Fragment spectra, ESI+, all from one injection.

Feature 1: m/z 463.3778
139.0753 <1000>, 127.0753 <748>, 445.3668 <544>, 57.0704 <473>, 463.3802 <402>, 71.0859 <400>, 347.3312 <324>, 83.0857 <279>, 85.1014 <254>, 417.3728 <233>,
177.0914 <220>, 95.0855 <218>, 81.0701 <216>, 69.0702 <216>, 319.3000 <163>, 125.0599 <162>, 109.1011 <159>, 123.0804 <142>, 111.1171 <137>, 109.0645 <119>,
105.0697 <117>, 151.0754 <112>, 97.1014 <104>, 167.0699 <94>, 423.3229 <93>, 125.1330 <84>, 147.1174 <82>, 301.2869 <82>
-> Composition C29H51O4+; not identified further. tR 7.3 min.
Fragment ions: 57.0704 C4H9+; 69.0702 C5H9+; 71.0859 C5H11+; 81.0701 C6H9+; 83.0857 C6H11+; 85.1014 C6H13+; 95.0855 C7H11+; 97.1014 C7H13+; 105.0697 C8H9+; 109.0645 C7H9O+; 109.1011 C8H13+; 111.1171 C8H15+; 123.0804 C8H11O+; 125.0599 C7H9O2+; 125.1330 C9H17+; 127.0753 C7H11O2+; 139.0753 C8H11O2+; 147.1174 C11H15+; 151.0754 C9H11O2+; 167.0699 C9H11O3+; 177.0914 C11H13O2+; 319.3000 C22H39O+; 347.3312 C24H43O+; 417.3728 C28H49O2+ (loss of CH2O2); 445.3668 C29H49O3+ (loss of H2O); 463.3802 C29H51O4+ precursor

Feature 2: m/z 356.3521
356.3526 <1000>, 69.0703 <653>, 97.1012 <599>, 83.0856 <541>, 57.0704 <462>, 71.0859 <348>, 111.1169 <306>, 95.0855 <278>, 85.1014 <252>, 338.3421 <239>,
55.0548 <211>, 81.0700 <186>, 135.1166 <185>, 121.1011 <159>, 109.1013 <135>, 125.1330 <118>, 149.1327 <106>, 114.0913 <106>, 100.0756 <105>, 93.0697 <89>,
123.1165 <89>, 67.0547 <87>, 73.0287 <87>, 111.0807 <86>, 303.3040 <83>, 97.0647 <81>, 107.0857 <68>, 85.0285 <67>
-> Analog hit: FA 22:1 | [M+H]+ | delta +17.0265 | +H3N. (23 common, 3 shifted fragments) That gives C22H46NO2+. Suggests ammonia added, most simply the ammonium adduct of the same compound. The formula is firmer than the structure. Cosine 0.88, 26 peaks. tR 7.4 min.
Fragment ions: 55.0548 C4H7+; 57.0704 C4H9+; 67.0547 C5H7+; 69.0703 C5H9+; 71.0859 C5H11+; 81.0700 C6H9+; 83.0856 C6H11+; 85.1014 C6H13+; 93.0697 C7H9+; 95.0855 C7H11+; 97.0647 C6H9O+; 97.1012 C7H13+; 100.0756 C5H10NO+; 107.0857 C8H11+; 109.1013 C8H13+; 111.0807 C7H11O+; 111.1169 C8H15+; 114.0913 C6H12NO+; 121.1011 C9H13+; 123.1165 C9H15+; 125.1330 C9H17+; 135.1166 C10H15+; 149.1327 C11H17+; 303.3040 C22H39+ (loss of 2 H2O + NH3); 338.3421 C22H44NO+ (loss of H2O); 356.3526 C22H46NO2+ precursor

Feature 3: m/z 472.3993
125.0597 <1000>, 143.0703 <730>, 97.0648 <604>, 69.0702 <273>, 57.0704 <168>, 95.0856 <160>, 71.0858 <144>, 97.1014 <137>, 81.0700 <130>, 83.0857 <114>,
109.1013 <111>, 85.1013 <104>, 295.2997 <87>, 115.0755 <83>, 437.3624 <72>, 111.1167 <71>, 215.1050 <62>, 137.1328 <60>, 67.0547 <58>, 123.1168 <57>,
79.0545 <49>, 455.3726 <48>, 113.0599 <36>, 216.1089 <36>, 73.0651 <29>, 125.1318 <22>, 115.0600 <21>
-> Ion C27H54NO5+, likely [M+NH4]+ of C27H50O5; structure open. Likely class: Fatty Acyls. tR 7.5 min.
Fragment ions: 57.0704 C4H9+; 67.0547 C5H7+; 69.0702 C5H9+; 71.0858 C5H11+; 79.0545 C6H7+; 81.0700 C6H9+; 83.0857 C6H11+; 85.1013 C6H13+; 95.0856 C7H11+; 97.0648 C6H9O+; 97.1014 C7H13+; 109.1013 C8H13+; 111.1167 C8H15+; 115.0755 C6H11O2+; 123.1168 C9H15+; 125.0597 C7H9O2+; 137.1328 C10H17+; 143.0703 C7H11O3+; 295.2997 C20H39O+; 437.3624 C27H49O4+ (loss of H2O + NH3); 455.3726 C27H51O5+ (loss of NH3)

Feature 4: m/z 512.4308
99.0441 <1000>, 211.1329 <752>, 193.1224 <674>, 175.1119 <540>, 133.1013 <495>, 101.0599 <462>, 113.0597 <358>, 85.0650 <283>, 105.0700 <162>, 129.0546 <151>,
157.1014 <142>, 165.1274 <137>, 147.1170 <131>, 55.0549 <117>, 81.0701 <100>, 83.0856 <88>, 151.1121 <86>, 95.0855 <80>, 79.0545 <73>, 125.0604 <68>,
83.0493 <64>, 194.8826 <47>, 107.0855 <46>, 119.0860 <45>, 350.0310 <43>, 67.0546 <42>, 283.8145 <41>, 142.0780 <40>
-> Best ion formula, uncertain: C30H58NO5+. tR 7.5 min.
Fragment ions: 55.0549 C4H7+; 67.0546 C5H7+; 79.0545 C6H7+; 81.0701 C6H9+; 83.0493 C5H7O+; 83.0856 C6H11+; 85.0650 C5H9O+; 95.0855 C7H11+; 99.0441 C5H7O2+; 101.0599 C5H9O2+; 105.0700 C8H9+; 107.0855 C8H11+; 113.0597 C6H9O2+; 119.0860 C9H11+; 125.0604 C7H9O2+; 129.0546 C6H9O3+; 133.1013 C10H13+; 147.1170 C11H15+; 151.1121 C10H15O+; 157.1014 C12H13+; 165.1274 C11H17O+; 175.1119 C12H15O+; 193.1224 C12H17O2+; 211.1329 C12H19O3+

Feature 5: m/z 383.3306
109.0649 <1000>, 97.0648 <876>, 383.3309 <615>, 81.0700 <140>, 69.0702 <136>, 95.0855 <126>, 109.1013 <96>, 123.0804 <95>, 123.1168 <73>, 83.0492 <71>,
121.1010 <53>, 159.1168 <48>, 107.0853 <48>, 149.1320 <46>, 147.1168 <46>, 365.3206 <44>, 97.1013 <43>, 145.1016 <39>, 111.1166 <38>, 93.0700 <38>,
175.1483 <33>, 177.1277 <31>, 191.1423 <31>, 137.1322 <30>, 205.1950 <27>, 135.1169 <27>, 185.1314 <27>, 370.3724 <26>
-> Composition C27H43O+; not identified further. Likely class: Steroids and steroid derivatives. tR 7.6 min.
Ranked candidates for C27H42O [M+H]+: CC(C)=CCCC(C)C1CCC2C3CC=C4CC(=O)CCC4(C)C3CCC12C (0.30); CCC(C)C=CC(C)C1CCC2C3CCC4=CC(=O)CCC4(C)C3CCC12C (0.06); other (0.64)
Fragment ions: 69.0702 C5H9+; 81.0700 C6H9+; 83.0492 C5H7O+; 95.0855 C7H11+; 97.0648 C6H9O+; 97.1013 C7H13+; 107.0853 C8H11+; 109.0649 C7H9O+; 109.1013 C8H13+; 121.1010 C9H13+; 123.0804 C8H11O+; 123.1168 C9H15+; 147.1168 C11H15+; 149.1320 C11H17+; 159.1168 C12H15+; 365.3206 C27H41+ (loss of H2O); 383.3309 C27H43O+ precursor

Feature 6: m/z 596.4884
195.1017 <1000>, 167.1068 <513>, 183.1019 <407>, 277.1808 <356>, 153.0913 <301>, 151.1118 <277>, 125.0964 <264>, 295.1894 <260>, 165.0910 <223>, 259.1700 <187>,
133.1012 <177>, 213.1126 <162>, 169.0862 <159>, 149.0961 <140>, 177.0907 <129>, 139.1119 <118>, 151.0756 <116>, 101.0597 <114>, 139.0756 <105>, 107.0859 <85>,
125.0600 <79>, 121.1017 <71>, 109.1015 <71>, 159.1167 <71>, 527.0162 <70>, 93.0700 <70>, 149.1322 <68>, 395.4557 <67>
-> Ion C35H66NO6+, likely [M+NH4]+ of C35H62O6; structure open. tR 7.7 min.
Fragment ions: 93.0700 C7H9+; 101.0597 C5H9O2+; 107.0859 C8H11+; 109.1015 C8H13+; 121.1017 C9H13+; 125.0600 C7H9O2+; 125.0964 C8H13O+; 133.1012 C10H13+; 139.0756 C8H11O2+; 139.1119 C9H15O+; 149.0961 C10H13O+; 149.1322 C11H17+; 151.0756 C9H11O2+; 151.1118 C10H15O+; 153.0913 C9H13O2+; 159.1167 C12H15+; 165.0910 C10H13O2+; 167.1068 C10H15O2+; 169.0862 C9H13O3+; 177.0907 C11H13O2+; 183.1019 C10H15O3+; 195.1017 C11H15O3+; 213.1126 C11H17O4+; 259.1700 C17H23O2+; 277.1808 C17H25O3+

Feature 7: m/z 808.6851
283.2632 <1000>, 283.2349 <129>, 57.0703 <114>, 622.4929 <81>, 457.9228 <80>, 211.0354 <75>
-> Not annotated. tR 8.4 min.

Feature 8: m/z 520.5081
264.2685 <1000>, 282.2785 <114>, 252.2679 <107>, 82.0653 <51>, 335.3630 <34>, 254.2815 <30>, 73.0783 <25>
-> Cer 18:1;O2/16:0, C34H67NO3, [M+H-H2O]+; ceramide by its class-specific fragments. tR 8.4 min.
Fragment ions: 82.0653 C5H8N+; 252.2679 C17H34N+; 264.2685 C18H34N+; 282.2785 C18H36NO+

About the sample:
Organism or sample type: Homo sapiens
Acquired on: Q Exactive
Treatment: bacteriophage therapy with antibiotics
Extract: ethanol-water (9:1)
Time: day 9
Material: feces swab
Clinical group: Staphylococcus aureus device infection
Method: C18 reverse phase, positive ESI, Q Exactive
Title: Bacteriophage
